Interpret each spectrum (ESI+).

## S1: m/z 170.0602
53.0018	5	C3HO+
65.0384	7	C5H5+
69.0450	5
70.0648	11
72.0426	12
72.0799	38
80.0494	5
84.0484	6
89.0380	28	C7H5+ (loss of C4H3NO)
90.0395	5
98.0962	29
100.0736	6
114.0457	10	C9H6+•
115.0546	74	C9H7+ (loss of C2HNO)
116.0572	9
126.0898	5
130.0070	5
141.0609	8
142.0660	52	C10H8N+ (loss of CO)
143.1191	5
153.0875	6
170.0600	100	C11H8NO+ (precursor)
-> Ion formula C11H8NO+; adduct and structure open. Possibly formed in the source. Retention time: 6.1 min.

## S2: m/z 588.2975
60.0439	24	C2H6NO+
70.0648	31	C4H8N+
72.0801	14	C4H10N+
74.0595	13	C3H8NO+
87.0548	9	C3H7N2O+
115.0506	35	C4H7N2O2+
143.0458	4
153.0652	6	C7H9N2O2+
157.0608	36	C6H9N2O3+
167.0453	6	C7H7N2O3+
168.0291	4
174.0874	9	C6H12N3O3+
185.0563	11	C7H9N2O4+
187.1080	100	C8H15N2O3+
188.1100	9
198.0869	5	C8H12N3O3+
202.0825	26	C7H12N3O4+
275.1340	6
285.1201	44	C11H17N4O5+
286.1228	4
303.1305	39	C11H19N4O6+
384.1875	18
-> Ion C24H42N7O10+, likely [M+H]+ of C24H41N7O10; structure open. Retention time: 6.1 min.

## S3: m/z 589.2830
60.0440	22	C2H6NO+
70.0275	5
70.0643	49	C4H8N+
72.0803	24	C4H10N+
74.0595	9	C3H8NO+
84.0446	6	C4H6NO+
86.0963	7	C5H12N+
87.0550	6	C3H7N2O+
115.0504	14	C4H7N2O2+
126.0549	6	C6H8NO2+
157.0606	15	C6H9N2O3+
187.1081	100	C8H15N2O3+
188.1114	9
202.0830	5	C7H12N3O4+
285.1194	16
286.1035	18	C11H16N3O6+
286.1759	7	C13H24N3O4+
303.1306	19	C11H19N4O6+
357.1765	5
375.1883	5
384.1870	7
385.1697	6
-> Ion C24H41N6O11+, likely [M+H]+ of C24H40N6O11; structure open. Retention time: 6.2 min.

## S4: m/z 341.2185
56.0479	5
70.0647	100	C4H8N+
71.0669	4
73.0387	3
83.0595	9
84.0440	20	C4H6NO+
84.0799	10	C5H10N+
86.0970	20	C5H12N+
102.0555	4
110.0720	47	C5H8N3+
120.0810	3
129.1025	6	C6H13N2O+
130.0511	5
130.0657	5	C9H8N+
136.0768	4	C8H10NO+
147.1134	4
156.0783	11
166.0604	3
187.0716	3
244.1670	9
266.1279	6
267.1085	3
-> Ion C16H29N4O4+, likely [M+H]+ of C16H28N4O4; structure open. Retention time: 6.3 min.

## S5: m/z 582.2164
70.0646	100	C4H8N+
82.0648	10	C5H8N+
84.0438	22	C4H6NO+
84.0813	15	C5H10N+
86.0959	19	C5H12N+
88.0395	9	C3H6NO2+
130.0505	14	C5H8NO3+
167.0816	81	C8H11N2O2+
168.0846	18
195.0760	29	C9H11N2O3+
201.1229	16	C9H17N2O3+
227.1040	11
229.1205	12	C8H22O5P+
245.0752	12
324.1198	15
325.1246	8	C11H21N2O9+
344.1816	14	C15H26N3O6+
367.1640	17	C14H28N2O7P+
441.1952	16
466.2303	9
484.2404	71	C21H34N5O8+ (loss of H3PO4)
485.2448	31
-> Ion C21H37N5O12P+, likely [M+H]+ of C21H36N5O12P; structure open. Retention time: 6.3 min.

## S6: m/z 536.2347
70.0652	10	C4H8N+
84.0440	21	C4H6NO+
91.0542	9	C7H7+
101.0708	5	C4H9N2O+
102.0557	4	C4H8NO2+
116.0709	17	C5H10NO2+
119.0491	8	C8H7O+
136.0757	100	C8H10NO+
137.0787	7
147.0440	3
167.0806	4
181.0979	16	C9H13N2O2+
182.1009	3
227.1027	29	C10H15N2O4+
245.1147	3
258.1073	4
264.1329	3
275.1023	4
292.1296	29	C14H18N3O4+
293.1354	4
404.1445	4
421.1739	6
-> Ion C24H34N5O9+, likely [M+H]+ of C24H33N5O9; structure open. Retention time: 6.4 min.
Chance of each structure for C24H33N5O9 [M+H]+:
  0.23 NC(=O)CCC(NC(=O)C(N)Cc1ccc(O)cc1)C(=O)NC(CCC(=O)O)C(=O)N1CCCC1C(=O)O (in silico)
  0.77 other

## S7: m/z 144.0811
51.0239	8	C4H3+ (loss of C6H7N)
56.9413	4
60.9855	7
63.0221	12	C5H3+ (loss of C5H7N)
65.0378	6	C5H5+ (loss of C5H5N)
77.0369	7
80.9930	6
86.0966	5
89.0388	25	C7H5+ (loss of C3H5N)
90.0465	17	C7H6+•
91.0540	18	C7H7+ (loss of C3H3N)
92.0570	6
103.0518	5
105.0440	17
114.0446	7
115.0550	39	C9H7+ (loss of CH3N)
116.0499	8	C8H6N+ (loss of C2H4)
117.0707	39	C9H9+ (loss of HCN)
127.0581	6
129.0584	5	C9H7N+•
142.0663	5
144.0806	100	C10H10N+ (precursor)
-> Ion formula C10H10N+; adduct and structure open. Retention time: 6.5 min.

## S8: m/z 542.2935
70.0645	78	C4H8N+
72.0801	3
84.0442	34	C4H6NO+
86.0963	26	C5H12N+
101.0709	7	C4H9N2O+
113.0707	6	C5H9N2O+
130.0502	11	C5H8NO3+
140.0827	4
141.0669	7	C6H9N2O2+
147.0775	12	C5H11N2O3+
168.0761	6	C7H10N3O2+
169.0601	5
169.1337	16	C9H17N2O+
186.0869	12	C7H12N3O3+
197.1279	7	C10H17N2O2+
227.1036	6
244.1297	100	C10H18N3O4+
245.1340	8
282.1468	3
299.1711	9
302.1714	6	C13H24N3O5+
338.1346	3
-> Ion C23H40N7O8+, likely [M+H]+ of C23H39N7O8; structure open. Retention time: 6.6 min.
Chance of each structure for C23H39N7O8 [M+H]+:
  0.10 CC(C)CC(NC(=O)CNC(=O)C(N)CCC(N)=O)C(=O)N1CCCC1C(=O)NC(CCC(N)=O)C(=O)O (in silico)
  0.03 CCC(C)C(NC(=O)CNC(=O)C(N)CCC(N)=O)C(=O)N1CCCC1C(=O)NC(CCC(N)=O)C(=O)O (in silico)
  0.87 other

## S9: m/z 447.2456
56.0498	4	C3H6N+
69.0690	13
70.0648	27	C4H8N+
72.0802	87	C4H10N+
73.0835	4
74.0595	18	C3H8NO+
84.0440	8	C4H6NO+
84.0806	7	C5H10N+
86.0963	100	C5H12N+
87.0984	4
102.0549	4	C4H8NO2+
128.1053	4
129.1028	4
142.1222	7	C8H16NO+
173.1287	39	C8H17N2O2+
187.1444	30	C9H19N2O2+
188.1484	8
197.1287	26	C10H17N2O2+
201.1235	24	C9H17N2O3+
215.1397	33	C10H19N2O3+
229.1544	4	C11H21N2O3+
233.1138	31	C9H17N2O5+
-> Ion C19H35N4O8+, likely [M+H]+ of C19H34N4O8; structure open. Class: Polypeptides. Retention time: 6.6 min.
Chance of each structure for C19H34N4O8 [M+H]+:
  0.14 CCC(C)C(N)C(=O)NC(C(=O)NC(C(=O)NC(CC(=O)O)C(=O)O)C(C)C)C(C)O (in silico)
  0.86 other

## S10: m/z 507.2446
69.0692	4
70.0645	100	C4H8N+
72.0806	20	C4H10N+
84.0444	5	C4H6NO+
86.0963	12	C5H12N+
91.0545	12	C7H7+
98.0593	7	C5H8NO+
110.0718	35	C5H8N3+
119.0493	9	C8H7O+
126.0555	4
136.0763	39	C8H10NO+
148.0607	5	C5H10NO4+
169.1334	15	C9H17N2O+
197.1286	22	C10H17N2O2+
213.1236	5	C10H17N2O3+
227.1143	7	C9H15N4O3+
233.1288	15	C13H17N2O2+
247.1284	10	C10H19N2O5+
261.1240	20	C14H17N2O3+
310.1769	8	C15H24N3O4+
344.1819	24	C15H26N3O6+
507.2454	14	C24H35N4O8+ (precursor)
-> Ion C24H35N4O8+, likely [M+H]+ of C24H34N4O8; structure open. Retention time: 6.8 min.
Chance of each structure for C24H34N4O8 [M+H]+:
  0.13 CC(C)C(NC(=O)C1CCCN1C(=O)C(N)Cc1ccc(O)cc1)C(=O)NC(CCC(=O)O)C(=O)O (in silico)
  0.87 other

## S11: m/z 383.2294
55.0526	2
56.0491	3
70.0646	100	C4H8N+
71.0675	5
72.0799	5	C4H10N+
83.0600	2
84.0433	5
84.0807	6	C5H10N+
86.0958	9	C5H12N+
102.0557	4
110.0718	10	C5H8N3+
127.0869	9	C6H11N2O+
132.1018	2
155.0817	22	C7H11N2O2+
183.1499	9	C10H19N2O+
197.1263	2
211.1430	4
229.1554	38	C11H21N2O3+
230.1583	3
240.1684	3
270.1501	2
286.1756	14	C13H24N3O4+ (loss of C5H7NO)
-> Ion C18H31N4O5+, likely [M+H]+ of C18H30N4O5; structure open. Retention time: 7.1 min.
Chance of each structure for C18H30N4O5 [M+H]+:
  0.13 CCC(C)C(NC(=O)C1CCCN1C(=O)CNC(=O)C1CCCN1)C(=O)O (in silico)
  0.05 CC(C)CC(NC(=O)C1CCCN1C(=O)CNC(=O)C1CCCN1)C(=O)O (in silico)
  0.82 other

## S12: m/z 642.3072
70.0646	72	C4H8N+
72.0802	7	C4H10N+
84.0439	5	C4H6NO+
86.0960	100	C5H12N+
116.0710	16	C5H10NO2+
125.0706	12	C6H9N2O+
157.0604	5	C6H9N2O3+
167.0816	21	C8H11N2O2+
171.0770	10	C7H11N2O3+
175.0724	5
184.1082	14	C8H14N3O2+
195.0763	7	C9H11N2O3+
196.0600	33	C9H10NO4+
212.1030	93	C9H14N3O3+
213.0865	11	C9H13N2O4+
213.1068	10
230.1138	13	C9H16N3O4+
310.1417	10
316.1516	5
327.1668	70
328.1678	8
413.2040	6
-> Ion C27H44N7O11+, likely [M+H]+ of C27H43N7O11; structure open. Retention time: 7.2 min.

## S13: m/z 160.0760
63.0215	1
65.0383	4	C5H5+ (loss of C5H5NO)
75.0235	1
77.0378	12	C6H5+ (loss of C4H5NO)
79.0525	2
89.0389	2	C7H5+ (loss of C3H5NO)
90.0457	5	C7H6+•
91.0545	5	C7H7+ (loss of C3H3NO)
92.0500	1
94.0643	1	C6H8N+ (loss of C4H2O)
95.0495	1	C6H7O+ (loss of C4H3N)
105.0446	5
115.0539	3	C9H7+ (loss of CH3NO)
117.0577	6	C8H7N+•
118.0656	2	C8H8N+ (loss of C2H2O)
120.0458	1
130.0662	5	C9H8N+ (loss of CH2O)
132.0816	3	C9H10N+ (loss of CO)
142.0677	2
145.0496	1
158.0595	1
160.0759	100	C10H10NO+ (precursor)
-> Ion C10H10NO+, likely [M+H]+ of C10H9NO; structure open. Retention time: 7.2 min.

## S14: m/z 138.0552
65.0380	25	C5H5+ (loss of C2H3NO2)
92.0495	34	C6H6N+ (loss of CH2O2)
120.0446	100	C7H6NO+ (loss of H2O)
121.0481	5
-> Ion formula C7H8NO2+; adduct and structure open. Retention time: 7.3 min.

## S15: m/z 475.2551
56.0491	4
70.0648	100	C4H8N+
72.0799	22
84.0442	5	C4H6NO+
86.0962	12	C5H12N+
91.0537	7	C7H7+
98.0602	5	C5H8NO+
110.0711	4	C5H8N3+
116.0712	19	C5H10NO2+
136.0760	41	C8H10NO+
137.0795	6
169.1349	18
197.1283	37	C10H17N2O2+
198.1329	7
233.1284	21	C13H17N2O2+
261.1235	25	C14H17N2O3+
262.1243	4
279.1345	9	C14H19N2O4+
360.1918	6	C19H26N3O4+
376.1884	8
378.1265	8
475.2549	5	C24H35N4O6+ (precursor)
-> Ion C24H35N4O6+, likely [M+H]+ of C24H34N4O6; structure open. Retention time: 7.5 min.
Chance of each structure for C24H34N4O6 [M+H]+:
  0.22 CC(C)C(N)C(=O)N1CCCC1C(=O)NC(Cc1ccc(O)cc1)C(=O)N1CCCC1C(=O)O (in silico)
  0.78 other

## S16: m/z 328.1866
55.0540	7	C4H7+
70.0646	100	C4H8N+
71.0678	3
72.0803	86	C4H10N+
73.0837	4
83.0600	2
84.0440	23	C4H6NO+
86.0962	10	C5H12N+
118.0868	28	C5H12NO2+
119.0906	2
130.0508	2
138.0912	2
155.1180	3
169.1340	26	C9H17N2O+
170.1368	3
183.1131	49	C9H15N2O2+
184.1167	2
185.1655	2
197.1297	4	C10H17N2O2+
215.1400	4
229.1544	13	C11H21N2O3+ (loss of C4H5NO2)
231.1710	3
-> Ion C15H26N3O5+, likely [M+H]+ of C15H25N3O5; structure open. Retention time: 7.6 min.
Chance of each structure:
  0.16 CC(C)C(NC(=O)C(NC(=O)C1CCC(=O)N1)C(C)C)C(=O)O as [M+H]+ (in silico)
  0.10 Glu-Val-Val, CC(C)C(NC(=O)C(NC(=O)C(N)CCC(=O)O)C(C)C)C(=O)O as [M+H-H2O]+
  0.74 other

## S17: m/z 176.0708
65.0374	7
68.0133	12	C3H2NO+
77.0391	7	C6H5+ (loss of C4H5NO2)
83.0125	6	C4H3O2+ (loss of C6H7N)
89.0383	15	C7H5+ (loss of C3H5NO2)
92.0490	15	C6H6N+ (loss of C4H4O2)
93.0565	7
103.0556	10
104.0507	9
105.0437	6
106.0661	6	C7H8N+ (loss of C3H2O2)
115.0536	5	C9H7+ (loss of CH3NO2)
116.0499	7	C8H6N+ (loss of C2H4O2)
120.0449	24	C7H6NO+ (loss of C3H4O)
130.0654	55	C9H8N+ (loss of CH2O2)
134.0610	26	C8H8NO+ (loss of C2H2O)
148.0771	5
152.0406	5
158.0599	8	C10H8NO+ (loss of H2O)
159.0685	92	C10H9NO+•
160.0727	9
176.0708	100	C10H10NO2+ (precursor)
-> Ion C10H10NO2+, likely [M+H]+ of C10H9NO2; structure open. Retention time: 7.8 min.
Chance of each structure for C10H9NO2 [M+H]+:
  0.46 1-hydroxy-2-methylquinolin-4-one, Cc1cc(=O)c2ccccc2n1O
  0.54 other

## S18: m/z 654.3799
70.0646	100	C4H8N+
71.0684	6
72.0800	14	C4H10N+
84.0439	4	C4H6NO+
86.0959	25	C5H12N+
125.0713	5	C6H9N2O+
130.0505	6	C5H8NO3+
147.0767	9	C5H11N2O3+
167.0821	4	C8H11N2O2+
169.1330	15	C9H17N2O+
183.1494	5	C10H19N2O+
197.1290	11	C10H17N2O2+
211.1444	6	C11H19N2O2+
212.1027	6	C9H14N3O3+
213.1599	10	C11H21N2O2+
244.1292	78	C10H18N3O4+
245.1329	12
310.2128	11	C16H28N3O3+
325.1870	6
330.2019	4	C15H28N3O5+
440.2484	8
654.3782	14	C30H52N7O9+ (precursor)
-> Ion C30H52N7O9+, likely [M+H]+ of C30H51N7O9; structure open. Retention time: 7.9 min.

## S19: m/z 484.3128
70.0647	100	C4H8N+
71.0684	3
72.0805	44	C4H10N+
86.0960	38	C5H12N+
118.0868	4
127.0867	37	C6H11N2O+
155.0817	71	C7H11N2O2+
156.0849	4
169.1337	5	C9H17N2O+
185.1651	27	C10H21N2O+
186.1688	3
213.1598	13	C11H21N2O2+
215.1393	86	C10H19N2O3+
216.1418	7
226.1555	4	C11H20N3O2+
254.1503	5	C12H20N3O3+
255.1339	4	C12H19N2O4+
270.1819	4
272.1611	77	C12H22N3O4+
273.1647	12
385.2440	3
484.3130	4	C23H42N5O6+ (precursor)
-> Ion C23H42N5O6+, likely [M+H]+ of C23H41N5O6; structure open. Class: Polypeptides. Retention time: 7.9 min.
Chance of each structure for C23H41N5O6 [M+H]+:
  0.47 CC(C)CC(NC(=O)C(N)C(C)C)C(=O)NCC(=O)N1CCCC1C(=O)NC(C(=O)O)C(C)C
  0.04 CCC(C)C(NC(=O)C(N)C(C)C)C(=O)NCC(=O)N1CCCC1C(=O)NC(C(=O)O)C(C)C (in silico)
  0.04 CCC(C)C(N)C(=O)NC(C(=O)NCC(=O)N1CCCC1C(=O)NC(C(=O)O)C(C)C)C(C)C (in silico)
  0.45 other

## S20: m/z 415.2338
60.0439	9	C2H6NO+
69.0696	6	C5H9+
70.0647	100	C4H8N+
72.0804	11	C4H10N+
84.0441	13	C4H6NO+
84.0802	16	C5H10N+
86.0957	65	C5H12N+
87.0983	11
103.0546	7	C8H7+
107.0516	6
110.0734	14
116.0725	7
120.0799	20
127.0869	21	C6H11N2O+
137.0734	9
140.0703	11	C7H10NO2+
143.1183	19	C7H15N2O+
155.0815	52	C7H11N2O2+
169.0962	6
171.1163	9	C13H15+
197.1316	10
217.1341	9	C13H17N2O+
-> Ion C22H31N4O4+, likely [M+H]+ of C22H30N4O4; structure open. Class: Carboxylic acids and derivatives. Retention time: 8.3 min.

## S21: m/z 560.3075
56.0495	3
60.0434	4
70.0644	100	C4H8N+
71.0678	7
72.0800	6	C4H10N+
84.0809	5	C5H10N+
86.0958	18	C5H12N+
87.0995	7
110.0718	4
120.0820	5
169.1328	4
183.1493	27	C10H19N2O+
211.1447	19	C11H19N2O2+
212.1464	5
217.1348	9	C13H17N2O+
218.1368	7
245.1283	13	C14H17N2O2+
316.1866	20	C14H26N3O5+
317.1905	9
342.1834	4
463.2531	3
560.3090	5	C28H42N5O7+ (precursor)
-> Ion C28H42N5O7+, likely [M+H]+ of C28H41N5O7; structure open. Class: Polypeptides. Retention time: 8.5 min.
Chance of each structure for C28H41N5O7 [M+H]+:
  0.19 CCC(C)C(NC(=O)C1CCCN1C(=O)C(Cc1ccccc1)NC(=O)C1CCCN1)C(=O)NC(CO)C(=O)O (in silico)
  0.81 other

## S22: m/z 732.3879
70.0649	96	C4H8N+
72.0806	11	C4H10N+
84.0438	72	C4H6NO+
86.0960	44	C5H12N+
87.0989	6
101.0714	72	C4H9N2O+
102.0554	10	C4H8NO2+
120.0810	100	C8H10N+
121.0843	12
183.1124	9	C9H15N2O2+
199.1079	14	C9H15N2O3+
227.1025	27	C10H15N2O4+
229.1188	11	C10H17N2O4+
233.1651	18	C14H21N2O+
247.1279	10
261.1609	16	C15H21N2O2+
341.1830	7	C15H25N4O5+
344.1821	94
345.1848	13
389.2178	18
454.2292	8	C20H32N5O7+
472.2392	6	C20H34N5O8+
-> Ion C35H54N7O10+, likely [M+H]+ of C35H53N7O10; structure open. Retention time: 8.6 min.
Chance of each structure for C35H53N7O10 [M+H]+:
  0.19 CC(C)CC(NC(=O)C(N)Cc1ccccc1)C(=O)NC(CCC(N)=O)C(=O)N1CCCC1C(=O)NC(CCC(=O)O)C(=O)NC(C(=O)O)C(C)C (in silico)
  0.81 other

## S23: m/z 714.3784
70.0655	6	C4H8N+
86.0959	5	C5H12N+
155.0810	3
183.1505	4
211.1450	5	C11H19N2O2+
229.1550	4	C11H21N2O3+
230.1141	8	C9H16N3O4+
244.1300	4
245.1278	8
316.1864	11	C14H26N3O5+
326.2057	6
337.2232	9
365.2177	17
373.2080	3
399.2012	3
470.2603	100	C21H36N5O7+
471.2646	19
472.2667	5
609.3413	3
617.3276	8	C30H45N6O8+ (loss of C5H7NO)
618.3318	4	C34H44N5O6+ (loss of CH8N2O3)
714.3779	43	C35H52N7O9+ (precursor)
-> Ion C35H52N7O9+, likely [M+H]+ of C35H51N7O9; structure open. Class: Polypeptides. Retention time: 8.6 min.
Chance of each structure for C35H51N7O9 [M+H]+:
  0.13 CCC(C)C(NC(=O)C1CCCN1C(=O)CNC(=O)C1CCCN1C(=O)C(Cc1ccccc1)NC(=O)C1CCCN1)C(=O)NC(CO)C(=O)O (in silico)
  0.87 other

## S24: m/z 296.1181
70.0606	3
86.0939	3
115.0549	21	C9H7+
116.0482	6
140.0497	24	C10H6N+
167.0607	8	C11H7N2+
168.0629	2
169.0756	7	C11H9N2+
192.0683	3	C13H8N2+•
206.0761	2
253.0724	3
253.1182	2
262.1867	3
267.0918	4	C19H11N2+ (loss of CH3N)
268.0995	4	C19H12N2+•
269.1057	8
279.0894	3
280.0998	7	C20H12N2+•
281.0909	6
293.0955	6
294.1013	17
296.1187	100	C20H14N3+ (precursor)
-> Ion formula C20H14N3+; adduct and structure open. Retention time: 10.1 min.

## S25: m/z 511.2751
70.0647	100	C4H8N+
71.0673	7
101.0159	3
116.0708	36	C5H10NO2+
116.1113	4
120.0812	3
134.0704	5
159.0733	3
169.1328	4	C9H17N2O+
176.0810	4
229.1564	8
237.0988	4
239.1429	5	C17H19O+
244.1279	5
255.1325	7
283.1292	31	C13H19N2O5+
349.6693	3
414.2079	5
421.7388	4
465.2545	3
491.7625	4
509.2433	4
-> Ion C24H39N4O8+, likely [M+H]+ of C24H38N4O8; structure open. Retention time: 10.4 min.

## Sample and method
Organism or sample type: Pseudomonas aeruginosa
Instrument: timsTOF Pro
Sample: extract: methanol; material: bacterial cell pellet; time: grown to OD600 about 2; medium: LB medium; method: reversed-phase C18 LC-MS, ESI positive, timsTOF Pro; strain: isolate Psae1837
Project: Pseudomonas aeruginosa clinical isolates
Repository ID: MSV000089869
